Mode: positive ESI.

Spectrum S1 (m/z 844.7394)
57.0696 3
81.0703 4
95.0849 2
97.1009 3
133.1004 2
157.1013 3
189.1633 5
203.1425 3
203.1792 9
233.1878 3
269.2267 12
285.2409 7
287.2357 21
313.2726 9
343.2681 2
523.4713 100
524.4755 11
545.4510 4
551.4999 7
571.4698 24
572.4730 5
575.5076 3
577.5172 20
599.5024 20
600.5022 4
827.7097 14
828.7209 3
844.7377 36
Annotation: Level 3: TG 50:4 | C53H94O6 | [M+NH4]+. Only the total of carbons and double bonds is known. tR 91.2 min.
Peak assignments: 81.0703 = C6H9+; 189.1633 = C14H21+; 203.1792 = C15H23+; 269.2267 = C20H29+; 285.2409 = C17H33O3+; 287.2357 = C20H31O+; 313.2726 = C19H37O3+; 523.4713 = C33H63O4+; 551.4999 = C35H67O4+; 571.4698 = C37H63O4+; 577.5172 = C37H69O4+; 599.5024 = C39H67O4+; 827.7097 = C53H95O6+ (NH3 lost); 844.7377 = precursor

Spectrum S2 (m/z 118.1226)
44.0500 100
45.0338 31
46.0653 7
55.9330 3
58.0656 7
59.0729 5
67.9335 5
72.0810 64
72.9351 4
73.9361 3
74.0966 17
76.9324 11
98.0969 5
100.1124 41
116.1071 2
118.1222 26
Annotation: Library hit: N,N-Diethylethanolamine; C6H15NO; [M+H]+; CCN(CC)CCO. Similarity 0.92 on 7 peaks. tR 91.2 min.
Peak assignments: 44.0500 = C2H6N+ (C4H10O lost); 45.0338 = C2H5O+ (C4H11N lost); 46.0653 = C2H8N+ (C4H8O lost); 58.0656 = C3H8N+ (C3H8O lost); 72.0810 = C4H10N+ (C2H6O lost); 74.0966 = C4H12N+ (C2H4O lost); 100.1124 = C6H14N+ (H2O lost); 118.1222 = precursor

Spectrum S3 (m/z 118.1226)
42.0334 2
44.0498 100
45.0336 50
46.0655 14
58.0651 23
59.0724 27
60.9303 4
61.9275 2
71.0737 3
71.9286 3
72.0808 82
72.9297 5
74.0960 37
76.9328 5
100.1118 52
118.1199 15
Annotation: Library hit: N,N-Diethylethanolamine; C6H15NO; [M+H]+; OCCN(CC)CC. Class: Organic nitrogen compounds / Organonitrogen compounds. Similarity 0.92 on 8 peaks. tR 91.2 min.
Peak assignments: 44.0498 = C2H6N+ (C4H10O lost); 45.0336 = C2H5O+ (C4H11N lost); 46.0655 = C2H8N+ (C4H8O lost); 58.0651 = C3H8N+ (C3H8O lost); 72.0808 = C4H10N+ (C2H6O lost); 74.0960 = C4H12N+ (C2H4O lost); 100.1118 = C6H14N+ (H2O lost)

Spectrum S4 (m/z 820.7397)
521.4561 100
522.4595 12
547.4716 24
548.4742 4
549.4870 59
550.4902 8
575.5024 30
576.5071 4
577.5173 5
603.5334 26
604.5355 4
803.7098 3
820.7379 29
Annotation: Lipid: TG 48:2 (C51H94O6, [M+NH4]+). Sum composition; the individual chains are not resolved. tR 91.2 min.
Peak assignments: 521.4561 = C33H61O4+; 547.4716 = C35H63O4+; 549.4870 = C35H65O4+; 575.5024 = C37H67O4+; 577.5173 = C37H69O4+; 603.5334 = C39H71O4+; 820.7379 = precursor

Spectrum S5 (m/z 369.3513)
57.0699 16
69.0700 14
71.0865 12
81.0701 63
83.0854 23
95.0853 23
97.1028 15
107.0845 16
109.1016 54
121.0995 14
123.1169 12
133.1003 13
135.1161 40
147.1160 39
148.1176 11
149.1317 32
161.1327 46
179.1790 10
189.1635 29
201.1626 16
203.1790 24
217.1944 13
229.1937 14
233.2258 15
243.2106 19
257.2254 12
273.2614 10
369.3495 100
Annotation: Ion formula C27H45+; adduct and structure open. Likely class: Steroids and steroid derivatives. tR 91.3 min.
Peak assignments: 57.0699 = C4H9+; 69.0700 = C5H9+; 81.0701 = C6H9+; 83.0854 = C6H11+; 95.0853 = C7H11+; 107.0845 = C8H11+; 109.1016 = C8H13+; 123.1169 = C9H15+; 133.1003 = C10H13+; 135.1161 = C10H15+; 147.1160 = C11H15+; 149.1317 = C11H17+; 161.1327 = C12H17+; 179.1790 = C13H23+; 189.1635 = C14H21+; 201.1626 = C15H21+; 203.1790 = C15H23+; 217.1944 = C16H25+; 229.1937 = C17H25+; 233.2258 = C17H29+; 243.2106 = C18H27+; 257.2254 = C19H29+; 369.3495 = precursor

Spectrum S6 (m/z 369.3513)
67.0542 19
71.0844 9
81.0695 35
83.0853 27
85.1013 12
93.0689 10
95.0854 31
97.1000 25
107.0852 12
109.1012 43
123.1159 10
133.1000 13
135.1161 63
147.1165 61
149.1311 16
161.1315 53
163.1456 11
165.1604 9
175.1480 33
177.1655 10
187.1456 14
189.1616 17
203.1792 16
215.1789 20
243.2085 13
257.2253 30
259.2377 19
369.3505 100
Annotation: Ion formula C27H45+; adduct and structure open. Likely class: Steroids and steroid derivatives. tR 91.3 min.
Peak assignments: 67.0542 = C5H7+; 71.0844 = C5H11+; 81.0695 = C6H9+; 83.0853 = C6H11+; 85.1013 = C6H13+; 93.0689 = C7H9+; 95.0854 = C7H11+; 97.1000 = C7H13+; 107.0852 = C8H11+; 109.1012 = C8H13+; 123.1159 = C9H15+; 133.1000 = C10H13+; 135.1161 = C10H15+; 147.1165 = C11H15+; 161.1315 = C12H17+; 175.1480 = C13H19+; 203.1792 = C15H23+; 215.1789 = C16H23+; 257.2253 = C19H29+; 369.3505 = precursor

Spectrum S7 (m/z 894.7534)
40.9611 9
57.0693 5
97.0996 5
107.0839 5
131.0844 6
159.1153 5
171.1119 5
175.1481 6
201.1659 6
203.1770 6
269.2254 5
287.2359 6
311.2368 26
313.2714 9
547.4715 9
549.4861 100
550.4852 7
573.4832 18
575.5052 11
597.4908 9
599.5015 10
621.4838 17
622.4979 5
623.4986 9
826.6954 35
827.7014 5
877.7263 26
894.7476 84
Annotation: Ion C57H100NO6+, likely [M+NH4]+ of C57H96O6; structure open. Likely class: Glycerolipids. tR 91.4 min.
Peak assignments: 57.0693 = C4H9+; 131.0844 = C10H11+; 175.1481 = C13H19+; 269.2254 = C20H29+; 287.2359 = C20H31O+; 311.2368 = C22H31O+; 547.4715 = C35H63O4+; 549.4861 = C35H65O4+; 575.5052 = C40H65NO+•; 599.5015 = C39H67O4+; 621.4838 = C41H65O4+; 877.7263 = C57H97O6+ (NH3 lost); 894.7476 = precursor

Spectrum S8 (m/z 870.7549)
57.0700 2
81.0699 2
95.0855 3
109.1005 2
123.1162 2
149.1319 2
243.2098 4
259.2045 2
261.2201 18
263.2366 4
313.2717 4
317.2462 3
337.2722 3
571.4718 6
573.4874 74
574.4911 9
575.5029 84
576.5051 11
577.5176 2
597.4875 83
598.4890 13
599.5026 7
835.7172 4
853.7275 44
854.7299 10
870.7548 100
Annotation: Lipid: TG 52:5 (C55H96O6, [M+NH4]+). tR 91.5 min.
Peak assignments: 243.2098 = C18H27+; 261.2201 = C18H29O+; 263.2366 = C18H31O+; 313.2717 = C19H37O3+; 571.4718 = C37H63O4+; 573.4874 = C37H65O4+; 575.5029 = C37H67O4+; 597.4875 = C39H65O4+; 599.5026 = C39H67O4+; 835.7172 = C55H95O5+ (H2O + NH3 lost); 853.7275 = C55H97O6+ (NH3 lost); 870.7548 = precursor

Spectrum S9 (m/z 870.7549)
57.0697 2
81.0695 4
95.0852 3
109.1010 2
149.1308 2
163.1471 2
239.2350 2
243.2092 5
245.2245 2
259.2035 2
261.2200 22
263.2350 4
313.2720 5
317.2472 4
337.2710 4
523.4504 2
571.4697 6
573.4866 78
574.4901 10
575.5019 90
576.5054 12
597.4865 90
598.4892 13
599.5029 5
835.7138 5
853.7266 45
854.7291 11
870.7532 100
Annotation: [M+NH4]+ of TG 52:5, C55H96O6 (rule-based lipid annotation). Only the total of carbons and double bonds is known. tR 91.5 min.
Peak assignments: 81.0695 = C6H9+; 243.2092 = C18H27+; 261.2200 = C18H29O+; 313.2720 = C19H37O3+; 571.4697 = C37H63O4+; 573.4866 = C37H65O4+; 575.5019 = C37H67O4+; 597.4865 = C39H65O4+; 599.5029 = C39H67O4+; 835.7138 = C55H95O5+ (H2O + NH3 lost); 853.7266 = C55H97O6+ (NH3 lost); 870.7532 = precursor

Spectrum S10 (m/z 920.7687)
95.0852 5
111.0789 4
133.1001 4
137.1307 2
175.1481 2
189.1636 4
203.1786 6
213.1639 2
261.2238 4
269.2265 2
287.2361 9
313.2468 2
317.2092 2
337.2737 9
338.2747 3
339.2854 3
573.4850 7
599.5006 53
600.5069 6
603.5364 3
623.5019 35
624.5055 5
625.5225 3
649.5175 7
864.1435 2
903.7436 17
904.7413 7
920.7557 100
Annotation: Level 3: TG 56:8 | C59H98O6 | [M+NH4]+. Sum composition; the individual chains are not resolved. tR 91.6 min.
Peak assignments: 95.0852 = C7H11+; 133.1001 = C10H13+; 175.1481 = C13H19+; 189.1636 = C14H21+; 203.1786 = C15H23+; 269.2265 = C20H29+; 287.2361 = C20H31O+; 337.2737 = C21H37O3+; 573.4850 = C37H65O4+; 599.5006 = C39H67O4+; 623.5019 = C41H67O4+; 649.5175 = C43H69O4+; 903.7436 = C59H99O6+ (NH3 lost); 904.7413 = C58H98NO6+ (CH4 lost)

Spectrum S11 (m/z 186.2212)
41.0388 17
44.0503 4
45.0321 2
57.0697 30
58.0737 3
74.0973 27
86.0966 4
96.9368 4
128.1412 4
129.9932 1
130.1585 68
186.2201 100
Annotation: Ion formula C12H28N+; adduct and structure open. Likely class: Organonitrogen compounds. tR 91.7 min.
Peak assignments: 41.0388 = C3H5+; 44.0503 = C2H6N+; 57.0697 = C4H9+; 74.0973 = C4H12N+; 86.0966 = C5H12N+; 130.1585 = C8H20N+ (C4H8 lost); 186.2201 = precursor

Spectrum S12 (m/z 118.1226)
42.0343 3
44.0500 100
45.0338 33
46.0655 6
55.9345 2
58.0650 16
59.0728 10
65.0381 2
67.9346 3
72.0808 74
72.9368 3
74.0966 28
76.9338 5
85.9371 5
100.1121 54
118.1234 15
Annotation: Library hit: N,N-Diethylethanolamine; C6H15NO; [M+H]+; CCN(CC)CCO. Isomers are not excluded. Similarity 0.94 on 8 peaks. tR 91.7 min.
Peak assignments: 44.0500 = C2H6N+ (C4H10O lost); 45.0338 = C2H5O+ (C4H11N lost); 46.0655 = C2H8N+ (C4H8O lost); 58.0650 = C3H8N+ (C3H8O lost); 72.0808 = C4H10N+ (C2H6O lost); 74.0966 = C4H12N+ (C2H4O lost); 100.1121 = C6H14N+ (H2O lost); 118.1234 = precursor

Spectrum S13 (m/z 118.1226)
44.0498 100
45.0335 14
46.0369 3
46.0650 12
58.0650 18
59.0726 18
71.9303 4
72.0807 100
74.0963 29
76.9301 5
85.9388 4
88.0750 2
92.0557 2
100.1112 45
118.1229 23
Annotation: Putatively N,N-Diethylethanolamine (C6H15NO, [M+H]+): CCN(CC)CCO. Class: Organonitrogen compounds. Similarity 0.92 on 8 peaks. tR 91.8 min.
Peak assignments: 44.0498 = C2H6N+ (C4H10O lost); 45.0335 = C2H5O+ (C4H11N lost); 46.0650 = C2H8N+ (C4H8O lost); 58.0650 = C3H8N+ (C3H8O lost); 72.0807 = C4H10N+ (C2H6O lost); 74.0963 = C4H12N+ (C2H4O lost); 100.1112 = C6H14N+ (H2O lost); 118.1229 = precursor

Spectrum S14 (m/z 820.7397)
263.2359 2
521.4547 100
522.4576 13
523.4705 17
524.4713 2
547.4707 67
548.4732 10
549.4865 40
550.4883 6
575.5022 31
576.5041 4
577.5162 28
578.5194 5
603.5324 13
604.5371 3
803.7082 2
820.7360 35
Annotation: Level 3: TG 48:2 | C51H94O6 | [M+NH4]+. tR 91.8 min.
Peak assignments: 521.4547 = C33H61O4+; 523.4705 = C33H63O4+; 547.4707 = C35H63O4+; 549.4865 = C35H65O4+; 575.5022 = C37H67O4+; 577.5162 = C37H69O4+; 603.5324 = C39H71O4+; 820.7360 = precursor

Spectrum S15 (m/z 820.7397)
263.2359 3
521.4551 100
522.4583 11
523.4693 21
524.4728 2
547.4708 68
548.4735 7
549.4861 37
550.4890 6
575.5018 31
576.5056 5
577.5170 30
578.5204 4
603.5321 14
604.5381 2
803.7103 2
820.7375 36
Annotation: triacylglycerol; TG 48:2; C51H94O6; [M+NH4]+. tR 91.8 min.
Peak assignments: 521.4551 = C33H61O4+; 523.4693 = C33H63O4+; 547.4708 = C35H63O4+; 549.4861 = C35H65O4+; 575.5018 = C37H67O4+; 577.5170 = C37H69O4+; 603.5321 = C39H71O4+; 820.7375 = precursor

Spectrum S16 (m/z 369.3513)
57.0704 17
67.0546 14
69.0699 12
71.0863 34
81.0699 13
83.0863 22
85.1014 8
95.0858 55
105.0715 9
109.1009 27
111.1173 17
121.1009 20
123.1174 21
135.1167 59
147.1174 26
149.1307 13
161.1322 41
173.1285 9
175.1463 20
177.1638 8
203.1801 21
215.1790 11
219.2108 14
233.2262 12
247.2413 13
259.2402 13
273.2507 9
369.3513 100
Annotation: Ion formula C27H45+; adduct and structure open. tR 91.8 min.
Peak assignments: 57.0704 = C4H9+; 67.0546 = C5H7+; 69.0699 = C5H9+; 71.0863 = C5H11+; 81.0699 = C6H9+; 83.0863 = C6H11+; 85.1014 = C6H13+; 95.0858 = C7H11+; 109.1009 = C8H13+; 111.1173 = C8H15+; 121.1009 = C9H13+; 123.1174 = C9H15+; 135.1167 = C10H15+; 147.1174 = C11H15+; 161.1322 = C12H17+; 177.1638 = C13H21+; 215.1790 = C16H23+; 219.2108 = C16H27+; 233.2262 = C17H29+; 247.2413 = C18H31+; 369.3513 = precursor

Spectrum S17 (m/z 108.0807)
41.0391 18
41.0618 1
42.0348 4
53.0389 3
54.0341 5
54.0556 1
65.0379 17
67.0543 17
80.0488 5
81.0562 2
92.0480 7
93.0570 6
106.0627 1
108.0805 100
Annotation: Putatively 2,6-Dimethylpyridine (C7H9N, [M+H]+): c1ccc(C)nc1C. (Organoheterocyclic compounds / Pyridines and derivatives). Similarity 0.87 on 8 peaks. tR 91.9 min.
Peak assignments: 41.0391 = C3H5+ (C4H5N lost); 65.0379 = C5H5+ (C2H5N lost); 67.0543 = C5H7+ (C2H3N lost); 80.0488 = C5H6N+ (C2H4 lost); 93.0570 = C6H7N+•; 108.0805 = precursor

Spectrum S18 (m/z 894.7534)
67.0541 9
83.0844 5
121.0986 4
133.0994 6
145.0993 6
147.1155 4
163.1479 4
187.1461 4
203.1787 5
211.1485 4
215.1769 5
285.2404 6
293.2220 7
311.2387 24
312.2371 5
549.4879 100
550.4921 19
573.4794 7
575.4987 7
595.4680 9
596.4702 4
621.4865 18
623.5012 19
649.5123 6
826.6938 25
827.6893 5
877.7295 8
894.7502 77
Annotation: Ion formula C57H100NO6+; adduct and structure open. Likely class: Glycerolipids. tR 92.0 min.
Peak assignments: 67.0541 = C5H7+; 83.0844 = C6H11+; 163.1479 = C12H19+; 203.1787 = C15H23+; 285.2404 = C17H33O3+; 549.4879 = C35H65O4+; 595.4680 = C39H63O4+; 621.4865 = C41H65O4+; 623.5012 = C41H67O4+; 826.6938 = C52H92NO6+ (C5H8 lost); 827.6893 = C56H91O4+ (CH9NO2 lost); 877.7295 = C57H97O6+ (NH3 lost); 894.7502 = precursor

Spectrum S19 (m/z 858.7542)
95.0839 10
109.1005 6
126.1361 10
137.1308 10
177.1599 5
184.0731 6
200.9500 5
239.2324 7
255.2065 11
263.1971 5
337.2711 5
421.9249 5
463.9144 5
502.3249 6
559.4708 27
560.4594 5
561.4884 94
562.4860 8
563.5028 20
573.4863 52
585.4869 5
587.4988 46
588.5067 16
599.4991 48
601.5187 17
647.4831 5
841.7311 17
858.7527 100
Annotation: [M+NH4]+ of TG 51:4, C54H96O6 (rule-based lipid annotation). Only the total of carbons and double bonds is known. tR 92.0 min.
Peak assignments: 109.1005 = C8H13+; 559.4708 = C36H63O4+; 561.4884 = C36H65O4+; 563.5028 = C36H67O4+; 573.4863 = C37H65O4+; 585.4869 = C38H65O4+; 599.4991 = C39H67O4+; 601.5187 = C39H69O4+; 858.7527 = precursor

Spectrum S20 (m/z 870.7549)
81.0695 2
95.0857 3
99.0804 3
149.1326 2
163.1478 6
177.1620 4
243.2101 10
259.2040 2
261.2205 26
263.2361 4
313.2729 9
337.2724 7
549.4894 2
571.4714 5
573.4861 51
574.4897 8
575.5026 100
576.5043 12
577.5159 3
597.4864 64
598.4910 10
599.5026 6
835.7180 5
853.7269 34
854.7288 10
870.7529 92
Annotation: Lipid: TG 52:5 (C55H96O6, [M+NH4]+). tR 92.1 min.
Peak assignments: 163.1478 = C12H19+; 243.2101 = C18H27+; 261.2205 = C18H29O+; 263.2361 = C18H31O+; 313.2729 = C19H37O3+; 337.2724 = C21H37O3+; 571.4714 = C37H63O4+; 573.4861 = C37H65O4+; 575.5026 = C37H67O4+; 597.4864 = C39H65O4+; 599.5026 = C39H67O4+; 835.7180 = C55H95O5+ (H2O + NH3 lost); 853.7269 = C55H97O6+ (NH3 lost); 870.7529 = precursor

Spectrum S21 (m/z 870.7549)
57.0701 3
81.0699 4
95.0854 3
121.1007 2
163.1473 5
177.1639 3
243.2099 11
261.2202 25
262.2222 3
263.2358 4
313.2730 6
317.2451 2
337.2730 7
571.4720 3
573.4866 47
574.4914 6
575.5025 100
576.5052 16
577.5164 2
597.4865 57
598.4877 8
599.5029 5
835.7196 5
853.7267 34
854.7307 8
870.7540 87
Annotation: [M+NH4]+ of TG 52:5, C55H96O6 (rule-based lipid annotation). tR 92.1 min.
Peak assignments: 163.1473 = C12H19+; 243.2099 = C18H27+; 261.2202 = C18H29O+; 263.2358 = C18H31O+; 313.2730 = C19H37O3+; 337.2730 = C21H37O3+; 573.4866 = C37H65O4+; 575.5025 = C37H67O4+; 597.4865 = C39H65O4+; 599.5029 = C39H67O4+; 835.7196 = C55H95O5+ (H2O + NH3 lost); 853.7267 = C55H97O6+ (NH3 lost); 870.7540 = precursor

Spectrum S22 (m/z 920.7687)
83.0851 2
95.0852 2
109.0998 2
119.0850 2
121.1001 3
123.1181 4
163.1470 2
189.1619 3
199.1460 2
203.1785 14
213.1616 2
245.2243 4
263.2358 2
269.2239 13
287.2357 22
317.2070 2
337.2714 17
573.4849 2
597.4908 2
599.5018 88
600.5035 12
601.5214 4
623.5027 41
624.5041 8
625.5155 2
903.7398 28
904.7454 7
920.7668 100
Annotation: triacylglycerol; TG 56:8; C59H98O6; [M+NH4]+. tR 92.2 min.
Peak assignments: 203.1785 = C15H23+; 287.2357 = C20H31O+; 337.2714 = C21H37O3+; 599.5018 = C39H67O4+; 623.5027 = C41H67O4+; 903.7398 = C59H99O6+ (NH3 lost); 920.7668 = precursor

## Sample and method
Species: Homo sapiens
Acquired on: 6545 Q-TOF LC/MS
Study: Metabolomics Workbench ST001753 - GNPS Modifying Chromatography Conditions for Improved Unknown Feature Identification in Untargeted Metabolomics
